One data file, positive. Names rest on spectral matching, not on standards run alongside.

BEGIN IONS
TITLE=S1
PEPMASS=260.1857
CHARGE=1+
91.0546 2
109.1015 5 C8H13+ (loss of C5H13NO4)
133.1013 16 C10H13+ (loss of C3H13NO4)
151.1118 9 C10H15O+ (loss of C3H11NO3)
154.1228 21 C9H16NO+ (loss of C4H10O3)
161.0962 6 C11H13O+ (loss of C2H13NO3)
179.1068 12 C11H15O2+ (loss of C2H11NO2)
186.1490 100 C10H20NO2+ (loss of C3H6O2)
211.1328 2
260.1853 50 precursor
END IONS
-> Composition C13H26NO4+; not identified further. Retention 318 s.

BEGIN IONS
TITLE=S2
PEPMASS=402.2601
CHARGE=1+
84.0450 12 C4H6NO+
86.0970 90 C5H12N+
116.0710 21 C5H10NO2+
144.0656 28 C6H10NO3+
176.0919 100 C7H14NO4+
199.1807 34 C11H23N2O+
227.1755 10 C12H23N2O2+ (loss of C7H13NO4)
289.1750 10
367.1396 7
385.0585 18
END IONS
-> Ion C19H36N3O6+, likely [M+H]+ of C19H35N3O6; structure open. Retention 307 s.

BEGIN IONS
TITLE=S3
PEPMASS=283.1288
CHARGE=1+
84.0813 9 C5H10N+ (loss of C8H9NO5)
163.0753 9 C10H11O2+ (loss of C3H8N2O3)
173.0712 100 C10H9N2O+ (loss of C3H10O4)
191.0839 11
201.0661 20 C11H9N2O2+ (loss of C2H10O3)
219.0767 13 C11H11N2O3+ (loss of C2H8O2)
233.0931 43 C12H13N2O3+ (loss of CH6O2)
251.1033 62 C12H15N2O4+ (loss of CH4O)
265.1190 45 C13H17N2O4+ (loss of H2O)
283.1284 14 precursor
END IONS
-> Ion C13H19N2O5+, likely [M+H]+ of C13H18N2O5; structure open. Retention 304 s.

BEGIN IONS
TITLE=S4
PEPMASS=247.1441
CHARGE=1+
159.0807 7 C11H11O+ (loss of C3H8N2O)
174.0915 12 C11H12NO+ (loss of C3H7NO)
174.1277 11 C12H16N+ (loss of C2H3NO2)
187.0750 9 C12H11O2+ (loss of C2H8N2)
187.1115 8 C13H15O+ (loss of CH4N2O)
202.1227 100 C13H16NO+ (loss of CH3NO)
212.1070 9 C14H14NO+ (loss of H2O + NH3)
215.1188 12 C13H15N2O+ (loss of CH4O)
230.1176 32 C14H16NO2+ (loss of NH3)
247.1451 76 precursor
END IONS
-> Composition C14H19N2O2+; not identified further. Retention 302 s.

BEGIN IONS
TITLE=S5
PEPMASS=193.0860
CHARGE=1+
105.0703 37 C8H9+ (loss of C3H4O3)
109.0651 64 C7H9O+ (loss of C4H4O2)
119.0858 36 C9H11+ (loss of C2H2O3)
133.0650 40 C9H9O+ (loss of C2H4O2)
133.1013 36
135.0805 62 C9H11O+ (loss of C2H2O2)
147.0806 39 C10H11O+ (loss of CH2O2)
165.0911 50 C10H13O2+ (loss of CO)
175.1117 33
193.0861 100 precursor
END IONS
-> Composition C11H13O3+; not identified further. Retention 313 s.

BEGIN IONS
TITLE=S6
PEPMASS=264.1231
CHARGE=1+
176.1056 2
186.0911 7 C12H12NO+ (loss of C2H6O3)
204.0660 3
204.1021 100 C12H14NO2+ (loss of C2H4O2)
204.1389 3
206.1179 4
232.0965 8
232.1324 6
246.1131 3
264.1233 67 precursor
END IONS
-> Composition C14H18NO4+; not identified further. Retention 319 s.

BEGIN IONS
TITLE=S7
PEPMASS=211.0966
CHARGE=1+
109.0651 13 C7H9O+ (loss of C4H6O3)
123.0807 27 C8H11O+ (loss of C3H4O3)
133.0649 13 C9H9O+ (loss of C2H6O3)
147.0805 21 C10H11O+ (loss of CH2O2 + H2O)
151.0754 100 C9H11O2+ (loss of C2H4O2)
165.0911 51 C10H13O2+ (loss of CH2O2)
169.0861 50 C9H13O3+ (loss of C2H2O)
179.0702 18 C10H11O3+ (loss of CH4O)
193.0860 45 C11H13O3+ (loss of H2O)
211.0966 69 precursor
END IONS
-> Composition C11H15O4+; not identified further. Retention 309 s.

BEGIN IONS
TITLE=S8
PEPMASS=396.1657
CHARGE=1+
217.1222 31 C14H17O2+ (loss of C5H9NO6)
286.1074 50 C16H16NO4+ (loss of C3H10O4)
304.1185 28 C16H18NO5+ (loss of C3H8O3)
318.1351 34 C17H20NO5+ (loss of C2H6O3)
332.1128 85 C17H18NO6+ (loss of C2H8O2)
336.1468 24
346.1308 21
364.1395 100 C18H22NO7+ (loss of CH4O)
378.1555 32 C19H24NO7+ (loss of H2O)
396.1687 58 precursor
END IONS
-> Composition C19H26NO8+; not identified further. Retention 301 s.

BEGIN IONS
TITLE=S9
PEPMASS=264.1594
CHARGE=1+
55.0550 8 C4H7+
73.0654 20 C4H9O+ (loss of C11H13NO2)
115.0756 49 C6H11O2+ (loss of C9H11NO)
119.0858 26 C9H11+ (loss of C6H11NO3)
150.0913 5 C9H12NO+ (loss of C6H10O2)
204.1008 5
232.0057 7
232.0969 8
232.1324 6
264.1599 100 precursor
END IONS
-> Composition C15H22NO3+; not identified further. Retention 303 s.

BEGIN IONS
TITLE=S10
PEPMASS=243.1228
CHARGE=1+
123.0807 36 C8H11O+ (loss of C4H8O4)
147.0806 37 C10H11O+ (loss of C2H8O4)
151.0755 53 C9H11O2+ (loss of C3H8O3)
165.0912 100 C10H13O2+ (loss of C2H6O3)
169.0861 44 C9H13O3+ (loss of C3H6O2)
183.1016 45 C10H15O3+ (loss of C2H4O2)
183.1171 17
193.0861 70 C11H13O3+ (loss of CH6O2)
211.0963 79 C11H15O4+ (loss of CH4O)
215.1062 18
END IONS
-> Ion C12H19O5+, likely [M+H]+ of C12H18O5; structure open. Retention 311 s.

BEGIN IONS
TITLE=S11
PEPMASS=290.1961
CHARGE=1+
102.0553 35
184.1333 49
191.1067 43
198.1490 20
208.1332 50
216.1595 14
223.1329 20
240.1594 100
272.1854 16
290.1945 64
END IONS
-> Unknown. Retention 312 s.

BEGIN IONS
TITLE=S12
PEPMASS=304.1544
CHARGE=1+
82.0656 12 C5H8N+
105.0338 7 C7H5O+ benzoyl
108.0811 3 C7H10N+ (loss of C10H12O4)
119.0494 3 C8H7O+ (loss of C9H15NO3)
122.0966 1 C8H12N+ (loss of C9H10O4)
150.0914 6 C9H12NO+ (loss of C8H10O3)
182.1176 100 C10H16NO2+ from *C1CC2CCC(C1C(=O)OC)N2C
272.1283 1 C16H18NO3+ (loss of CH4O)
304.1542 65 precursor
END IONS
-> Level 2: Cocaine | C17H21NO4 | [M+H]+ | COC(=O)C1C(OC(=O)c2ccccc2)CC2CCC1N2C. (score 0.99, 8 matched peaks). Retention 301 s.

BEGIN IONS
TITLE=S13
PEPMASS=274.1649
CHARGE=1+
101.0601 40 C5H9O2+ (loss of C8H15NO3)
111.0444 34 C6H7O2+ (loss of C7H17NO3)
111.0807 47 C7H11O+ (loss of C6H13NO4)
113.0600 57 C6H9O2+ (loss of C7H15NO3)
175.1118 19 C12H15O+ (loss of CH9NO4)
193.1225 74 C12H17O2+ (loss of CH7NO3)
211.1330 41 C12H19O3+ (loss of CH5NO2)
221.1173 54 C13H17O3+ (loss of 2 H2O + NH3)
239.1278 100 C13H19O4+ (loss of H2O + NH3)
257.1383 28 C13H21O5+ (loss of NH3)
END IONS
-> Composition C13H24NO5+; not identified further. Retention 301 s.

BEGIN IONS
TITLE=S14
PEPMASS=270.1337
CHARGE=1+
136.0758 12 C8H10NO+ (loss of C5H10O4)
152.1072 2
154.0863 7 C8H12NO2+ (loss of C5H8O3)
164.0702 2
193.0859 2
196.0970 100 C10H14NO3+ (loss of C3H6O2)
206.0813 1
210.1127 2
238.1073 5 C12H16NO4+ (loss of CH4O)
270.1333 21 precursor
END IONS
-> Composition C13H20NO5+; not identified further. Retention 316 s.

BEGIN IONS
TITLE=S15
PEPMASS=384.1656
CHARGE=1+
196.0970 100 C10H14NO3+ (loss of C8H12O5)
292.1185 17 C15H18NO5+ (loss of C3H8O3)
306.0987 15 C15H16NO6+ (loss of C3H10O2)
306.1346 18 C16H20NO5+ (loss of C2H6O3)
334.1299 21 C17H20NO6+ (loss of CH6O2)
349.1287 25 C18H21O7+ (loss of H2O + NH3)
352.1385 25
366.1541 21
367.1366 16
384.1642 47 precursor
END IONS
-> Composition C18H26NO8+; not identified further. Retention 298 s.

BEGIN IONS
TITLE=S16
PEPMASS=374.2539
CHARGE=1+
88.0762 37 C4H10NO+
100.0761 10 C5H10NO+
110.0968 5 C7H12N+
130.0865 9 C6H12NO2+
138.0914 7 C8H12NO+
156.1021 29 C8H14NO2+
172.1335 6 C9H18NO2+
174.1126 100 C8H16NO3+
302.1958 6
356.2438 9 C19H34NO5+ (loss of H2O)
END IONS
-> Ion C19H36NO6+, likely [M+H]+ of C19H35NO6; structure open. Retention 305 s.

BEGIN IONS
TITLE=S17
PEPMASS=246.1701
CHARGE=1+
56.0510 3
109.1015 7 C8H13+ (loss of C4H11NO4)
115.0756 4
137.0962 3
143.0704 4 C7H11O3+ (loss of C5H13NO)
154.1227 44 C9H16NO+ (loss of C3H8O3)
186.1128 3
186.1490 100 C10H20NO2+ (loss of C2H4O2)
214.1070 5
246.1680 20 precursor
END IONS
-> Composition C12H24NO4+; not identified further. Retention 300 s.

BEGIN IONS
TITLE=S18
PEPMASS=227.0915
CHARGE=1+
107.0494 51 C7H7O+ (loss of C4H8O4)
107.0857 2
121.0649 3
123.0807 3
139.0755 4
149.0960 4
153.0547 27 C8H9O3+ (loss of C3H6O2)
167.0703 100 C9H11O3+ (loss of C2H4O2)
199.0750 2
199.1117 3
END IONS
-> Ion C11H15O5+, likely [M+H]+ of C11H14O5; structure open. Retention 313 s.

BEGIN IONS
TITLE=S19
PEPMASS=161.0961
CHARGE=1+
79.0548 10 C6H7+ (loss of C5H6O)
91.0547 12 C7H7+ (loss of C4H6O)
105.0703 52 C8H9+ (loss of C3H4O)
119.0858 14 C9H11+ (loss of C2H2O)
133.0650 22 C9H9O+ (loss of C2H4)
133.1013 67 C10H13+ (loss of CO)
138.0343 15
143.0856 10 C11H11+ (loss of H2O)
146.0726 7 C10H10O+•
161.0962 100 precursor
END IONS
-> Composition C11H13O+; not identified further. May be an in-source fragment. Retention 299 s.

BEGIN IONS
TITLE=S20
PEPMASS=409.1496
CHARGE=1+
243.1009 16
257.1165 16
285.1129 18 C17H17O4+ (loss of C3H8O5)
303.1251 17
331.1197 23 C18H19O6+ (loss of C2H6O3)
349.1324 18
359.1145 17 C19H19O7+ (loss of CH6O2)
377.1252 24 C19H21O8+ (loss of CH4O)
391.1401 19 C20H23O8+ (loss of H2O)
409.1499 100 precursor
END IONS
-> Ion C20H25O9+, likely [M+H]+ of C20H24O9; structure open. Retention 314 s.

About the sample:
Source given for the study: dissolved organic matter
Mass spectrometer: Q Exactive Plus
Preparation in this study: Solid-phase extraction (PPL) of DOM; LC-MS/MS on Q Exactive Plus, positive mode, MS2 acquisition.
Material: dissolved organic matter, PPL extract
Study: NIOZ data for DOM interlaboratory study
